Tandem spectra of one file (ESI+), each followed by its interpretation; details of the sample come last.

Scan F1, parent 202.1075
57.034 ... 334 (C3H5O+);
67.054 ... 29;
79.054 ... 96 (C6H7+);
81.070 ... 30;
90.055 ... 999 (C3H8NO2+);
93.070 ... 90 (C7H9+);
95.086 ... 37;
97.065 ... 29;
109.101 ... 82 (C8H13+);
113.060 ... 22;
119.086 ... 93;
121.065 ... 22;
121.101 ... 69;
123.044 ... 29;
123.081 ... 30;
131.070 ... 48 (C6H11O3+);
137.096 ... 118;
138.100 ... 21;
147.081 ... 89;
148.084 ... 21;
155.107 ... 77;
156.102 ... 97 (C8H14NO2+);
159.054 ... 27;
165.091 ... 311;
166.095 ... 68;
183.102 ... 168;
184.095 ... 108;
202.109 ... 60 (C9H16NO4+ precursor)
Best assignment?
Ion C9H16NO4+, likely [M+H]+ of C9H15NO4; structure open. Elutes at 3.6 min.

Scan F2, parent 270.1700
55.055 ... 70 (C4H7+);
69.034 ... 27;
69.070 ... 56 (C5H9+);
81.070 ... 79 (C6H9+);
83.049 ... 25;
88.039 ... 69 (C3H6NO2+);
90.055 ... 780 (C3H8NO2+);
95.086 ... 24;
97.101 ... 463 (C7H13+);
107.086 ... 73 (C8H11+);
109.101 ... 31;
121.101 ... 32;
123.080 ... 25;
125.096 ... 999 (C8H13O+);
126.100 ... 45;
135.117 ... 149 (C10H15+);
147.117 ... 23;
153.127 ... 272 (C10H17O+);
163.112 ... 37;
172.060 ... 45 (C7H10NO4+);
179.107 ... 30;
181.122 ... 256 (C11H17O2+);
190.071 ... 27;
225.112 ... 64 (C12H17O4+);
229.061 ... 31;
235.170 ... 27;
252.159 ... 139 (C14H22NO3+);
270.170 ... 291 (C14H24NO4+ precursor)
What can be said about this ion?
The ion is C14H24NO4+. Elutes at 3.6 min.

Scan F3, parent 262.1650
67.054 ... 99 (C5H7+);
79.054 ... 89 (C6H7+);
81.070 ... 197 (C6H9+);
93.070 ... 109 (C7H9+);
95.049 ... 133 (C6H7O+);
95.086 ... 131 (C7H11+);
105.070 ... 104 (C8H9+);
107.086 ... 85 (C8H11+);
121.101 ... 365;
123.117 ... 86 (C9H15+);
124.039 ... 178 (C6H6NO2+);
133.101 ... 111 (C10H13+);
147.117 ... 186 (C11H15+);
149.096 ... 119 (C10H13O+);
151.075 ... 148 (C9H11O2+);
163.024 ... 122;
165.091 ... 143 (C10H13O2+);
167.107 ... 555 (C10H15O2+);
175.112 ... 105;
185.117 ... 999 (C10H17O3+);
191.070 ... 89;
203.107 ... 109;
217.086 ... 124;
218.090 ... 215;
219.065 ... 241;
234.085 ... 91;
244.067 ... 106;
245.154 ... 131
What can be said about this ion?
The ion is C12H24NO5+. Another ion of the same compound would help confirm this. Elutes at 3.6 min.

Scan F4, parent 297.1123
69.070 ... 16;
81.070 ... 27;
95.086 ... 19;
107.049 ... 32 (C7H7O+);
109.101 ... 15;
121.101 ... 20;
130.046 ... 15;
131.049 ... 36 (C9H7O+);
133.065 ... 45 (C9H9O+);
139.052 ... 51;
147.044 ... 34 (C9H7O2+);
159.044 ... 126 (C10H7O2+);
177.055 ... 17;
204.090 ... 16;
213.096 ... 51;
233.096 ... 65 (C17H13O+);
236.083 ... 20;
237.091 ... 38 (C16H13O2+);
242.090 ... 17;
251.107 ... 135 (C17H15O2+);
260.102 ... 15;
261.091 ... 220 (C18H13O2+);
262.095 ... 25;
264.078 ... 22;
279.102 ... 727 (C18H15O3+);
279.230 ... 17;
280.105 ... 79;
297.112 ... 999 (C18H17O4+ precursor)
Best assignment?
The ion is C18H17O4+. Elutes at 3.7 min.

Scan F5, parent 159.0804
67.054 ... 19;
71.049 ... 10;
73.028 ... 7;
81.070 ... 26;
83.049 ... 14;
95.049 ... 9;
95.086 ... 10;
97.065 ... 7;
99.044 ... 10;
105.070 ... 7;
111.044 ... 50;
113.060 ... 20;
117.070 ... 13;
123.044 ... 10;
123.117 ... 16;
129.070 ... 10;
131.049 ... 11;
131.086 ... 34 (C10H11+);
141.055 ... 12;
144.057 ... 642 (C10H8O+•);
144.093 ... 10;
145.060 ... 46;
155.061 ... 12;
159.080 ... 999 (C11H11O+ precursor)
Best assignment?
Ion C11H11O+, likely [M+H]+ of C11H10O; structure open. Elutes at 3.7 min.
Chance of each structure for C11H10O [M+H]+: 2-methoxynaphthalene, COc1ccc2ccccc2c1, p=0.13 | 1-methoxynaphthalene, COc1cccc2ccccc12, p=0.08 | not listed, p=0.79

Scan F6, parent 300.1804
69.070 ... 877 (C5H9+);
81.070 ... 103 (C6H9+);
85.065 ... 81 (C5H9O+);
90.055 ... 101 (C3H8NO2+);
95.086 ... 134 (C7H11+);
97.065 ... 307 (C6H9O+);
97.101 ... 84 (C7H13+);
107.086 ... 139 (C8H11+);
111.081 ... 118 (C7H11O+);
112.084 ... 73;
114.091 ... 116 (C6H12NO+);
123.080 ... 150 (C8H11O+);
125.096 ... 84 (C8H13O+);
133.101 ... 77 (C10H13+);
137.133 ... 71 (C10H17+);
139.075 ... 126 (C8H11O2+);
140.079 ... 76;
140.107 ... 77 (C8H14NO+);
141.091 ... 999 (C8H13O2+);
142.086 ... 285 (C7H12NO2+);
163.073 ... 214;
165.128 ... 332 (C11H17O+);
193.123 ... 664 (C12H17O2+);
211.133 ... 183 (C12H19O3+);
245.154 ... 102;
259.060 ... 116;
259.091 ... 80;
300.181 ... 119 (C15H26NO5+ precursor)
What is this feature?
The ion is C15H26NO5+. Elutes at 3.7 min.

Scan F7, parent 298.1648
81.070 ... 55 (C6H9+);
88.039 ... 41 (C3H6NO2+);
93.070 ... 76 (C7H9+);
95.086 ... 52 (C7H11+);
107.086 ... 64 (C8H11+);
111.081 ... 963 (C7H11O+);
112.084 ... 37;
121.065 ... 72 (C8H9O+);
121.101 ... 64;
123.080 ... 38;
137.060 ... 56 (C8H9O2+);
139.075 ... 999 (C8H11O2+);
139.112 ... 227 (C9H15O+);
140.079 ... 44;
149.096 ... 117 (C10H13O+);
163.112 ... 135 (C11H15O+);
164.120 ... 388 (C11H16O+•);
165.127 ... 98 (C11H17O+);
167.107 ... 562 (C10H15O2+);
181.122 ... 336 (C11H17O2+);
191.107 ... 127 (C12H15O2+);
209.117 ... 623 (C12H17O3+);
210.121 ... 39;
279.101 ... 81;
280.105 ... 41;
280.154 ... 709 (C15H22NO4+);
281.157 ... 63;
298.165 ... 326 (C15H24NO5+ precursor)
Annotation?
Tentative composition C15H24NO5+. Elutes at 3.7 min.

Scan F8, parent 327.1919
55.055 ... 52 (C4H7+);
69.034 ... 106 (C4H5O+);
69.070 ... 811 (C5H9+);
87.044 ... 83 (C4H7O2+);
95.086 ... 51 (C7H11+);
97.065 ... 685 (C6H9O+);
112.076 ... 327 (C6H10NO+);
113.071 ... 57 (C5H9N2O+);
114.091 ... 109 (C6H12NO+);
115.087 ... 348 (C5H11N2O+);
139.112 ... 136 (C9H15O+);
140.071 ... 842 (C7H10NO2+);
141.066 ... 598 (C6H9N2O2+);
142.086 ... 712 (C7H12NO2+);
143.081 ... 114 (C6H11N2O2+);
161.092 ... 100 (C6H13N2O3+);
167.107 ... 136 (C10H15O2+);
167.143 ... 84 (C11H19O+);
186.076 ... 142 (C8H12NO4+);
187.071 ... 295 (C7H11N2O4+);
210.149 ... 291 (C12H20NO2+);
211.108 ... 54 (C10H15N2O3+);
229.119 ... 180 (C10H17N2O4+);
238.144 ... 999 (C13H20NO3+);
239.147 ... 75;
256.155 ... 514 (C13H22NO4+);
257.113 ... 619 (C11H17N2O5+);
327.193 ... 335 (C16H27N2O5+ precursor)
Which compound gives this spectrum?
Tentative composition C16H27N2O5+. Another ion of the same compound would help confirm this. Elutes at 3.7 min.

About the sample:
Source: Alternaria
Mass spectrometer: Q Exactive
This injection: time: 3 weeks; method: C18 reverse phase, positive ESI, Q Exactive; material: fungal culture extract; extract: ethyl acetate
Dataset: Chemical and Genetic Fungal Diversity
MassIVE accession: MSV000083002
